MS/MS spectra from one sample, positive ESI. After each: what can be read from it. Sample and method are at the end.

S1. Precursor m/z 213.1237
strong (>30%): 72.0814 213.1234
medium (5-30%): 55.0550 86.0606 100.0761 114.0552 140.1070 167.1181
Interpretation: Ion C10H17N2O3+, likely [M+H]+ of C10H16N2O3; structure open. Class: Carboxylic acids and derivatives. It comes off at 0.5 min.
Structure candidates for C10H16N2O3 [M+H]+, most likely first: 0.24 CC(C)C1NC(=O)C2CC(O)CN2C1=O; 0.09 CC(C)C1NC(=O)C2C(O)CCN2C1=O; 0.05 CC(C)C1N=C(O)C2CCC(O)N2C1=O (in silico); 0.62 other

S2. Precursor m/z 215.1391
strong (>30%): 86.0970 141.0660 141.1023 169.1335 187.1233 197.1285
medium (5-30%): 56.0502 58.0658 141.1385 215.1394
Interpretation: Ion C10H19N2O3+, likely [M+H]+ of C10H18N2O3; structure open. It comes off at 0.7 min.
Structure candidates for C10H18N2O3 [M+H]+, most likely first: 0.16 CC(C)CC1NC(=O)C(C(C)O)NC1=O; 0.10 3-butan-2-yl-6-(1-hydroxyethyl)piperazine-2,5-dione, CCC(C)C1NC(=O)C(C(C)O)NC1=O (in silico); 0.74 other

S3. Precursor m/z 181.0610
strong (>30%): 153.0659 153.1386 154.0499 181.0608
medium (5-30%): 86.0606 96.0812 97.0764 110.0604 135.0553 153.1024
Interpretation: Composition C8H9N2O3+; not identified further. It comes off at 0.8 min.

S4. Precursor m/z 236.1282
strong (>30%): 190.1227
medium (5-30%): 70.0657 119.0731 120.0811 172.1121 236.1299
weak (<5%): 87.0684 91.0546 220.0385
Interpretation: Ion C13H18NO3+, likely [M+H]+ of C13H17NO3; structure open. It comes off at 0.9 min.
Structure candidates for C13H17NO3 [M+H]+, most likely first: 0.19 CC(=O)C(C)NC(Cc1ccccc1)C(=O)O (in silico); 0.81 other

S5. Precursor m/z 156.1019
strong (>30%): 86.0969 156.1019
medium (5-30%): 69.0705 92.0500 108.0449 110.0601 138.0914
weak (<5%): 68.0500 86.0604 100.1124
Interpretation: Composition C8H14NO2+; not identified further. It comes off at 1.0 min.

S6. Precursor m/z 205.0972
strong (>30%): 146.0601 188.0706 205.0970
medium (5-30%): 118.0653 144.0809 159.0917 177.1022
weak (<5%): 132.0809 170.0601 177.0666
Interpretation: Composition C11H13N2O2+; not identified further. Possibly formed in the source. It comes off at 1.0 min.

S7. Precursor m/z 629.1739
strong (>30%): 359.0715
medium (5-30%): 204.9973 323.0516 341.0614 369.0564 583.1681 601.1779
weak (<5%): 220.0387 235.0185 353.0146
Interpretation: C23H32F3N4O11S+ fits the precursor and fragments; [M+H]+ of C23H31F3N4O11S. Structure not assigned. It comes off at 1.0 min.

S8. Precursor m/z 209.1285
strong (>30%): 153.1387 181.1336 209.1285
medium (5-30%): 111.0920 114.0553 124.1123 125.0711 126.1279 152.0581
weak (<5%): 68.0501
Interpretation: Composition C11H17N2O2+; not identified further. It comes off at 1.1 min.

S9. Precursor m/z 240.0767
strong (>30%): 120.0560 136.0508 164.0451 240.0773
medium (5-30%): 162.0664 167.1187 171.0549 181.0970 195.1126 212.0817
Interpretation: Ion C13H10N3O2+, likely [M+H]+ of C13H9N3O2; structure open. It comes off at 1.2 min.

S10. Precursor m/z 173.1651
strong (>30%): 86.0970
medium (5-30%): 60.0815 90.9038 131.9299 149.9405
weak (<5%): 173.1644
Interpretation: Ion C9H21N2O+, likely [M+H]+ of C9H20N2O; structure open. It comes off at 1.2 min.

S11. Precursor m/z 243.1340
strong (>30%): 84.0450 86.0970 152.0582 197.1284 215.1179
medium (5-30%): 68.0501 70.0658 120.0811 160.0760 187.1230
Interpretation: Ion C11H19N2O4+, likely [M+H]+ of C11H18N2O4; structure open. It comes off at 1.2 min.
Structure candidates for C11H18N2O4 [M+H]+, most likely first: 0.07 3-(5-butan-2-yl-3,6-dioxopiperazin-2-yl)propanoic acid, CCC(C)C1NC(=O)C(CCC(=O)O)NC1=O; 0.06 CC(C)CC1NC(=O)C(CCC(=O)O)NC1=O; 0.87 other

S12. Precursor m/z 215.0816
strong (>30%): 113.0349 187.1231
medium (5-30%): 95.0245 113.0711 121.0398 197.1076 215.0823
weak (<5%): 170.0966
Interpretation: Ion C12H11N2O2+, likely [M+H]+ of C12H10N2O2; structure open. It comes off at 1.3 min.
Structure candidates for C12H10N2O2 [M+H]+, most likely first: 0.16 O=C(C=Cc1ccc(O)cc1)c1cnc[nH]1 (in silico); 0.84 other

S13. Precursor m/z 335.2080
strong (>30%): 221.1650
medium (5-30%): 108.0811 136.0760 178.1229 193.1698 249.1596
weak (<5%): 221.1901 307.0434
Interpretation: Tentative composition C17H27N4O3+. It comes off at 1.3 min.

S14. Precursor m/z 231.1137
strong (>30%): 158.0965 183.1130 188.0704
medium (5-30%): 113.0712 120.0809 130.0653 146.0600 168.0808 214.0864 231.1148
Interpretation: Formula C13H14N2O2, ion [M+H]+. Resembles Tetrahydroharman-3-carboxylic acid (CC1NC(C(=O)O)Cc2c1[nH]c1ccccc21) but not peak for peak; possibly an isomer. It comes off at 1.4 min.

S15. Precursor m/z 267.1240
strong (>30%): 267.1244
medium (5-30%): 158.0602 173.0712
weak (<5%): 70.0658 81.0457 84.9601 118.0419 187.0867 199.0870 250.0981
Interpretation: Composition C15H15N4O+; not identified further. It comes off at 1.4 min.
Structure candidates for C15H14N4O [M+H]+, most likely first: 0.18 2-[2-(1H-imidazol-5-yl)ethyliminomethyl]quinolin-8-ol, Oc1cccc2ccc(C=NCCc3cnc[nH]3)nc12; 0.82 other

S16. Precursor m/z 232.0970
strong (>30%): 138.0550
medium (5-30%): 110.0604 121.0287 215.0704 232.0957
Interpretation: Composition C13H14NO3+; not identified further. It comes off at 1.8 min.

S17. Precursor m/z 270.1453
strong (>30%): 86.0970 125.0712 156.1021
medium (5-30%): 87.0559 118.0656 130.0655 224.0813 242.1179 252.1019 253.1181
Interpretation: Tentative composition C12H20N3O4+. It comes off at 1.8 min.

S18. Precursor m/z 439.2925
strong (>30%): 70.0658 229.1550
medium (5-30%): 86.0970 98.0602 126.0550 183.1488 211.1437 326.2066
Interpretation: Ion C22H39N4O5+, likely [M+H]+ of C22H38N4O5; structure open. It comes off at 1.9 min.
Structure candidates for C22H38N4O5 [M+H]+, most likely first: 0.04 CC(C)CC(N)C(=O)N1CCCC1C(=O)N1CCCC1C(=O)NC(CC(C)C)C(=O)O; 0.04 CCC(C)C(NC(=O)C1CCCN1C(=O)C1CCCN1C(=O)C(N)CC(C)C)C(=O)O (in silico); 0.03 CCC(C)C(N)C(=O)N1CCCC1C(=O)N1CCCC1C(=O)NC(C(=O)O)C(C)CC (in silico); 0.03 CCC(C)C(N)C(=O)N1CCCC1C(=O)N1CCCC1C(=O)NC(CC(C)C)C(=O)O (in silico); 0.86 other

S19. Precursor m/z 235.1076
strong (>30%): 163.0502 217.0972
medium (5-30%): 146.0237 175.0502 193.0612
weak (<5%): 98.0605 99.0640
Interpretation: Ion C12H15N2O3+, likely [M+H]+ of C12H14N2O3; structure open. It comes off at 2.0 min.
Structure candidates for C12H14N2O3 [M+H]+, most likely first: 0.13 3-(3-hydroxy-2-methylpropyl)-1H-quinazoline-2,4-dione, CC(CO)Cn1c(=O)[nH]c2ccccc2c1=O; 0.87 other

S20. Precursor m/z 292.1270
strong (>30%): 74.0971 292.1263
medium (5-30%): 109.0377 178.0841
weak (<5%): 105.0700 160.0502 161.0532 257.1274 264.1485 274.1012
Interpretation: Composition C12H19N3NaO4+; not identified further. This ion alone may not settle the call. It comes off at 2.0 min.

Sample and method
Species: Bacillus subtilis
Treatment: sulfadimethoxine
Project: ChemProp2-Xenobiotic Metabolism
Repository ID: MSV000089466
